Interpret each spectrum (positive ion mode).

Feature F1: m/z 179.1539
82.0654: 4 C5H8N+ (loss of C6H11N)
95.0601: 4 C5H7N2+ (loss of C6H12)
110.0964: 14 C7H12N+ (loss of C4H7N)
123.0916: 13 C7H11N2+ (loss of C4H8)
137.1073: 19 C8H13N2+ (loss of C3H6)
163.1225: 18 C10H15N2+ (loss of CH4)
179.1539: 100 C11H19N2+ (precursor)
Result: C11H19N2+; most likely C11H18N2 as [M+H]+. No structure assigned. Confidence 0.97. Elutes at 3.2 min.
Chance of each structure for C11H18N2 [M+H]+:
  Cc1cnc(C)c(CCC(C)C)n1 22%
  3,5-dimethyl-2-(3-methylbutyl)pyrazine, Cc1cnc(CCC(C)C)c(C)n1 7%
  CC(C)Cc1cnc(C(C)C)cn1 6%
  none of these 65%

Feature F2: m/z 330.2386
84.0808: 82 C5H10N+
86.0965: 48 C5H12N+
116.0697: 5 C5H10NO2+
130.0858: 58 C6H12NO2+
147.1125: 100 C6H15N2O2+
330.2388: 54 C16H32N3O4+ (precursor)
Result: C16H32N3O4+; most likely C16H31N3O4 as [M+H]+. No structure assigned. Confidence 0.97. Elutes at 3.4 min.

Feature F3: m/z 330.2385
72.0808: 28 C4H10N+
84.0807: 71 C5H10N+
86.0964: 92 C5H12N+
119.0488: 3
130.0858: 54 C6H12NO2+
136.0759: 18 C8H10NO+
147.1124: 100 C6H15N2O2+
156.1381: 20 C9H18NO+
171.1495: 2
184.1330: 16 C10H18NO2+
185.1639: 6 C10H21N2O+
213.1590: 7 C11H21N2O2+
246.1800: 2
330.2384: 67 C16H32N3O4+ (precursor)
Result: C16H32N3O4+; most likely C16H31N3O4 as [M+H]+. No structure assigned. Confidence 0.98. Elutes at 4.5 min.

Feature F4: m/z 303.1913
84.0806: 35 C5H10N+
86.0962: 10 C5H12N+
120.0798: 3
132.0805: 5 C9H10N+
144.1015: 100 C7H14NO2+
159.0911: 11 C10H11N2+
303.1903: 15 C14H27N2O5+ (precursor)
Result: C14H27N2O5+; most likely C14H26N2O5 as [M+H]+. No structure assigned. Class: Carboxylic acids and derivatives. Confidence 0.87. Elutes at 4.5 min.

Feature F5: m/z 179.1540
95.0596: 5 C5H7N2+ (loss of C6H12)
137.1066: 16 C8H13N2+ (loss of C3H6)
163.1230: 17 C10H15N2+ (loss of CH4)
179.1539: 100 C11H19N2+ (precursor)
Result: C11H19N2+; most likely C11H18N2 as [M+H]+. No structure assigned. Confidence 0.95. Elutes at 4.6 min.
Chance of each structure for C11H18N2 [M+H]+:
  CC(C)Cc1cnc(C(C)C)cn1 22%
  1,3-dimethyl-4-propan-2-yl-5-prop-1-enylpyrazole, CC=Cc1c(C(C)C)c(C)nn1C 4%
  2-Isobutyl-3,5,6-trimethylpyrazine, Cc1nc(C)c(CC(C)C)nc1C 3%
  none of these 71%

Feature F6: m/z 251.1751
84.0808: 6 C5H10N+
91.0546: 5 C7H7+
120.0800: 6 C8H10N+
137.1074: 5 C8H13N2+
149.1071: 4 C9H13N2+
191.1537: 100 C12H19N2+ (loss of C2H4O2)
233.1643: 14 C14H21N2O+ (loss of H2O)
251.1751: 79 C14H23N2O2+ (precursor)
Result: The ion is C14H23N2O2+. Confidence 1.00. Elutes at 4.6 min.

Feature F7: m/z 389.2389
70.0649: 4
86.0964: 100 C5H12N+
87.1003: 5
128.1067: 8 C7H14NO+
173.1281: 65 C8H17N2O2+
189.1230: 64 C8H17N2O3+
201.1226: 47 C9H17N2O3+
314.2070: 14 C15H28N3O4+ (loss of C2H5NO2)
Result: C17H33N4O6+; most likely C17H32N4O6 as [M+H]+. No structure assigned. Class: Polypeptides. Confidence 0.98. Elutes at 4.8 min.
Chance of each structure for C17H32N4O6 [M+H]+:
  CC(C)CC(NC(=O)C(N)CO)C(=O)NC(CC(C)C)C(=O)NCC(=O)O (in silico) 12%
  CCC(C)C(NC(=O)C(N)CO)C(=O)NC(CC(C)C)C(=O)NCC(=O)O (in silico) 3%
  none of these 85%

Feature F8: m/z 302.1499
70.0651: 18 C4H8N+
86.0964: 20 C5H12N+
114.0549: 14 C5H8NO2+
116.0703: 18 C5H10NO2+
120.0804: 4 C8H10N+
132.0804: 40 C9H10N+
142.1222: 10 C8H16NO+
144.0808: 10 C10H10N+
159.0913: 100 C10H11N2+
170.0600: 13 C11H8NO+
285.1229: 44 C16H17N2O3+ (loss of NH3)
302.1486: 15 C16H20N3O3+ (precursor)
Result: trp-pro, NC(Cc1c[nH]c2ccccc12)C(=O)N1CCCC1C(=O)O or a close isomer (C16H19N3O3, [M+H]+). Class: Carboxylic acids and derivatives. Confidence 0.92. Elutes at 4.9 min.
Chance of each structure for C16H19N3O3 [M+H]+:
  trp-pro, NC(Cc1c[nH]c2ccccc12)C(=O)N1CCCC1C(=O)O 92%
  none of these 8%

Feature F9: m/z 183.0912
115.0541: 24 C9H7+ (loss of C3H4N2)
123.0918: 3
138.1144: 3
142.0648: 6 C10H8N+ (loss of C2H3N)
181.1696: 14
183.0915: 100 C12H11N2+ (precursor)
Result: C12H11N2+; most likely C12H10N2 as [M+H]+. No structure assigned. Confidence 0.95. Elutes at 5.1 min.
Chance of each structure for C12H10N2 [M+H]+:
  Harman, Cc1nccc2c1[nH]c1ccccc12 38%
  Marinoquinoline A, Cc1nc2ccccc2c2cc[nH]c12 4%
  none of these 58%

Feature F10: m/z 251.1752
84.0809: 3
108.0808: 1
120.0798: 1
149.1071: 8 C9H13N2+
162.1148: 2
176.1303: 6
191.1539: 100 C12H19N2+ (loss of C2H4O2)
205.1689: 3
233.1639: 12 C14H21N2O+ (loss of H2O)
251.1750: 76 C14H23N2O2+ (precursor)
Result: The ion is C14H23N2O2+. Confidence 1.00. Elutes at 5.1 min.

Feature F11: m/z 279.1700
86.0963: 12 C5H12N+
103.0540: 8 C8H7+
120.0804: 100 C8H10N+
121.0837: 9
132.1011: 2 C6H14NO2+
233.1641: 2 C14H21N2O+ (loss of CH2O2)
279.1695: 10 C15H23N2O3+ (precursor)
Result: H-Phe-Leu-OH, C15H22N2O3, [M+H]+, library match (level 2). SMILES CC(C)CC(NC(=O)C(N)Cc1ccccc1)C(=O)O Ambiguous: Phenylalanylisoleucine (CCC(C)C(NC(=O)C(N)Cc1ccccc1)C(=O)O) fits too. Belongs to Organic acids and derivatives / Carboxylic acids and derivatives. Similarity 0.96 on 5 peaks. Elutes at 5.2 min.

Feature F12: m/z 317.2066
70.0657: 7 C4H8N+
86.0964: 40 C5H12N+
98.0962: 18 C6H12N+
120.0810: 9 C8H10N+
132.0807: 5 C9H10N+
146.0597: 4
158.1172: 100 C8H16NO2+
185.1288: 16 C9H17N2O2+
205.0956: 4
317.2071: 20 C15H29N2O5+ (precursor)
Result: C15H29N2O5+; most likely C15H28N2O5 as [M+H]+. No structure assigned. Class: Carboxylic acids and derivatives. Confidence 0.91. Elutes at 5.4 min.

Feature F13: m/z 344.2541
72.0807: 5 C4H10N+
84.0808: 51 C5H10N+
86.0965: 100 C5H12N+
130.0861: 42 C6H12NO2+
147.1125: 76 C6H15N2O2+
170.1539: 14 C10H20NO+
185.1652: 8
198.1484: 14 C11H20NO2+
213.1598: 8 C11H21N2O2+
215.1387: 2
233.1485: 2
260.1966: 2 C12H26N3O3+ (loss of C5H8O)
344.2542: 56 C17H34N3O4+ (precursor)
Result: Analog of isoleucylisoleucyllysine (CCC(C)C(N)C(=O)NC(C(=O)NC(CCCCN)C(=O)O)C(C)CC); mass difference -29.0265, -CH3N. Likely C17H33N3O4, observed as [M+H]+. Treat the relationship as a lead only. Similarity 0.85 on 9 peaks. Elutes at 5.4 min.

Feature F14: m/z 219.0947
91.0543: 16 C7H7+
118.0649: 55 C8H8N+
158.0839: 61 C10H10N2+•
171.0914: 66 C11H11N2+ (loss of CH4S)
219.0944: 100 C12H15N2S+ (precursor)
Result: C12H15N2S+; most likely C12H14N2S as [M+H]+. No structure assigned. Confidence 0.91. Elutes at 5.6 min.
Chance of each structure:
  CCc1[nH]c(=S)c(C#N)c2c1CCCC2 as [M+H]+ 11%
  C[N+]1=C(C=CNc2ccccc2)SCC1 as [M]+ 4%
  none of these 85%

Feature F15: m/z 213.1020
86.0964: 4
116.0495: 8 C8H6N+ (loss of C5H7NO)
118.0650: 10 C8H8N+ (loss of C5H5NO)
145.0762: 12 C9H9N2+ (loss of C4H4O)
158.0837: 12 C10H10N2+•
185.1070: 18 C12H13N2+ (loss of CO)
213.1022: 100 C13H13N2O+ (precursor)
Result: The ion is C13H13N2O+. Confidence 0.99. Elutes at 5.8 min.

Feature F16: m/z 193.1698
109.0765: 11 C6H9N2+ (loss of C6H12)
135.0920: 3 C8H11N2+ (loss of C4H10)
150.1152: 36 C9H14N2+•
152.1310: 10
193.1698: 100 C12H21N2+ (precursor)
Result: C12H21N2+; most likely C12H20N2 as [M+H]+. No structure assigned. Confidence 0.91. Elutes at 5.9 min.

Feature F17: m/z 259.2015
86.0968: 100 C5H12N+
120.0802: 5 C8H10N+
146.1180: 30 C7H16NO2+
170.1540: 13 C10H20NO+ (loss of C3H7NO2)
Result: C13H27N2O3+; most likely C13H26N2O3 as [M+H]+. No structure assigned. Class: Carboxylic acids and derivatives. Confidence 0.91. Elutes at 6.1 min.
Chance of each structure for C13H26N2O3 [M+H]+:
  Leu-leu-ome, COC(=O)C(CC(C)C)NC(=O)C(N)CC(C)C 30%
  methyl 2-(3-isopentylureido)-3-methylpentanoate, CCC(C)C(NC(=O)NCCC(C)C)C(=O)OC 5%
  CCC(C)C(NC(=O)C(N)CC(C)C)C(=O)OC (in silico) 3%
  none of these 62%

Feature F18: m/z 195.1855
83.0604: 1
109.0761: 13 C6H9N2+ (loss of C6H14)
123.0916: 37 C7H11N2+ (loss of C5H12)
139.1227: 8 C8H15N2+ (loss of C4H8)
152.1307: 28
165.1384: 23 C10H17N2+ (loss of C2H6)
193.1701: 2
195.1853: 100 C12H23N2+ (precursor)
Result: The ion is C12H23N2+. Class: Azoles. Confidence 1.00. Elutes at 6.3 min.

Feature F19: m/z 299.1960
72.0808: 23 C4H10N+
116.0710: 17 C5H10NO2+
130.0862: 100 C6H12NO2+
142.1235: 15 C8H16NO+
170.1174: 8 C9H16NO2+
Result: C15H27N2O4+; most likely C15H26N2O4 as [M+H]+. No structure assigned. Class: Carboxylic acids and derivatives. Confidence 0.98. Elutes at 6.3 min.

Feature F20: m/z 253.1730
84.0808: 4 C5H10N+
122.0961: 8 C8H12N+
149.1071: 11 C9H13N2+
163.1229: 13 C10H15N2+ (loss of C4H10S)
176.1301: 16 C11H16N2+•
205.1699: 64 C13H21N2+ (loss of CH4S)
253.1730: 100 C14H25N2S+ (precursor)
Result: C14H25N2S+; most likely C14H24N2S as [M+H]+. No structure assigned. Confidence 0.90. Elutes at 6.6 min.

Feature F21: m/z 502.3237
70.0648: 8 C4H8N+
86.0965: 100 C5H12N+
120.0808: 5 C8H10N+
173.1279: 19 C8H17N2O2+
201.1233: 12 C9H17N2O3+
296.1963: 13 C15H26N3O3+
314.2071: 20 C15H28N3O4+
502.3233: 24 C23H44N5O7+ (precursor)
Result: C23H44N5O7+; most likely C23H43N5O7 as [M+H]+. No structure assigned. Class: Polypeptides. Confidence 0.98. Elutes at 6.6 min.

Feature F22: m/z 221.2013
109.0758: 8 C6H9N2+
137.1090: 4
163.1232: 15 C10H15N2+ (loss of C4H10)
178.1464: 18 C11H18N2+•
206.1775: 5 C13H22N2+•
221.2012: 100 C14H25N2+ (precursor)
Result: C14H25N2+; most likely C14H24N2 as [M+H]+. No structure assigned. Confidence 0.98. Elutes at 6.9 min.
Chance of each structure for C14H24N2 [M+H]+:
  2,5-dimethyl-3,6-bis(2-methylpropyl)pyrazine, Cc1nc(CC(C)C)c(C)nc1CC(C)C 11%
  2,5-dimethyl-1-N,4-N-di(propan-2-yl)benzene-1,4-diamine, Cc1cc(NC(C)C)c(C)cc1NC(C)C 6%
  none of these 83%

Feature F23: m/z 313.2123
70.0652: 19 C4H8N+
72.0808: 12 C4H10N+
84.0813: 2
86.0966: 17 C5H12N+
116.0702: 4 C5H10NO2+
130.0863: 100 C6H12NO2+
155.1538: 2
156.1381: 10 C9H18NO+
184.1334: 10 C10H18NO2+
223.2167: 6 C14H27N2+ (loss of C2H2O4)
229.1551: 3
311.0802: 4
313.2120: 11 C16H29N2O4+ (precursor)
Result: C16H29N2O4+; most likely C16H28N2O4 as [M+H]+. No structure assigned. Class: Carboxylic acids and derivatives. Confidence 0.98. Elutes at 7.1 min.
Chance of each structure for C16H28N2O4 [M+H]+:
  CCCC(=O)NC(C(=O)N1CCCC1C(=O)OC)C(C)CC (in silico) 11%
  CCCC(=O)NC(CC(C)C)C(=O)N1CCCC1C(=O)OC (in silico) 3%
  none of these 86%

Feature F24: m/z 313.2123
70.0652: 21 C4H8N+
86.0964: 31 C5H12N+
130.0858: 100 C6H12NO2+
131.0891: 6
156.1379: 12 C9H18NO+
184.1326: 8 C10H18NO2+
313.2115: 1 C16H29N2O4+ (precursor)
Result: C16H29N2O4+; most likely C16H28N2O4 as [M+H]+. No structure assigned. Class: Carboxylic acids and derivatives. Confidence 0.98. Elutes at 7.9 min.
Chance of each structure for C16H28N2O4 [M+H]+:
  CCCC(=O)NC(C(=O)N1CCCC1C(=O)OC)C(C)CC (in silico) 11%
  CCCC(=O)NC(CC(C)C)C(=O)N1CCCC1C(=O)OC (in silico) 3%
  none of these 86%

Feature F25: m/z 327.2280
70.0653: 18 C4H8N+
86.0966: 31 C5H12N+
130.0862: 100 C6H12NO2+
131.0895: 6
170.1539: 10 C10H20NO+
198.1488: 8 C11H20NO2+
Result: The ion is C17H31N2O4+. Class: Carboxylic acids and derivatives. Confidence 1.00. Elutes at 8.5 min.

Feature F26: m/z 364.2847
69.0698: 3
86.0966: 35 C5H12N+
88.0392: 22 C3H6NO2+
100.0392: 25 C4H6NO2+
109.1007: 2
112.0386: 3
130.0862: 100 C6H12NO2+
155.1431: 3
168.1017: 26 C9H14NO2+
185.1285: 10
203.1393: 8
285.1438: 9
339.2641: 7
364.2842: 38 C22H38NO3+ (precursor)
Result: The ion is C22H38NO3+. Confidence 0.99. Elutes at 9.7 min.

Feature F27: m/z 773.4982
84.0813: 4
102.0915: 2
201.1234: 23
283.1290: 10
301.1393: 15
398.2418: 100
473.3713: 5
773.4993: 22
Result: No confident match or formula. Elutes at 10.1 min.

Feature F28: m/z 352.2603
84.0805: 5 C5H10N+
95.0604: 6 C5H7N2+
110.0712: 100 C5H8N3+
156.0769: 36 C6H10N3O2+
Result: C19H34N3O3+; most likely C19H33N3O3 as [M+H]+. No structure assigned. Class: Carboxylic acids and derivatives. Confidence 1.00. Elutes at 10.4 min.
Chance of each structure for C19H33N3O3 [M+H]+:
  His-C13:0, CCCCCCCCCCCCC(=O)NC(Cc1ncc[nH]1)C(=O)O 17%
  3-(1H-imidazol-5-yl)-2-(tridecanoylamino)propanoic acid, CCCCCCCCCCCCC(=O)NC(Cc1cnc[nH]1)C(=O)O (in silico) 6%
  none of these 77%

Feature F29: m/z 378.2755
81.0701: 1
83.0604: 4 C4H7N2+
86.0964: 7 C5H12N+
93.0449: 3
95.0605: 5 C5H7N2+
100.0393: 6 C4H6NO2+
110.0712: 100 C5H8N3+
111.0739: 6
156.0766: 41 C6H10N3O2+
168.1016: 6 C9H14NO2+
185.1280: 3
203.1386: 2
285.1437: 2
332.2700: 2
367.2942: 2
378.2740: 47 C21H36N3O3+ (precursor)
Result: C21H36N3O3+; most likely C21H35N3O3 as [M+H]+. No structure assigned. Class: Carboxylic acids and derivatives. Confidence 0.97. Elutes at 10.9 min.

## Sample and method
Species: Pseudoalteromonas
Instrument: impact II
Run details: extract: Wet; medium: agar; strain: Cnat-2-18
Project: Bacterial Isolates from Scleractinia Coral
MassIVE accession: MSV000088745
